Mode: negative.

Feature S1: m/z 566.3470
  (281.249,100) = C18H33O2-
  (215.267,19)
  (506.328,5) = C25H49NO7P-
  (242.079,3)
  (331.019,3)
  (508.796,3)
  (120.087,3)
  (99.057,2)
What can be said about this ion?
Level 3: LPC 18:1 | C26H52NO7P | [M+HCOO]-. Retention time: 196 s.

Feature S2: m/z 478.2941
  (281.249,100) = C18H33O2-
  (196.037,10)
  (281.214,6) = C17H29O3-
  (78.958,5)
  (140.012,5) = C2H7NO4P-
  (398.065,4)
  (214.047,4)
  (97.883,3)
  (82.868,3)
  (79.037,3)
What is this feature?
Level 3: LPE 18:1 | C23H46NO7P | [M-H]-. Double-bond position and branching are not determined. Retention time: 210 s.

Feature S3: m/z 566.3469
  (281.249,100) = C18H33O2-
  (506.326,24) = C25H49NO7P-
  (215.264,17)
  (224.069,9)
  (302.196,4)
  (78.958,4)
  (152.996,3)
  (519.871,2)
  (443.344,2)
  (242.081,2)
  (61.080,2)
Best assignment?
[M+HCOO]- of LPC 18:1, C26H52NO7P (rule-based lipid annotation). Retention time: 218 s.

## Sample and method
Species: Mus musculus
Mass spectrometer: Thermo Q Exactive HF-X Orbitrap
Study design: Mice carrying the p53 K316P mutation, which shifts p53 toward the cytoplasm, show higher liver lipid levels. Liver lipidomics compared four wild type and four K316P mutant mice to probe the mechanism.
Method: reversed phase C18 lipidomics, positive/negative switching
Strain: C57BL/6J
Genotype: wild type
Extract: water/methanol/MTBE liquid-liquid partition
Material: liver
Data set: p53 K316P mutation results in increased liver triglyceride levels and increased rates of de novo lipogenesis.
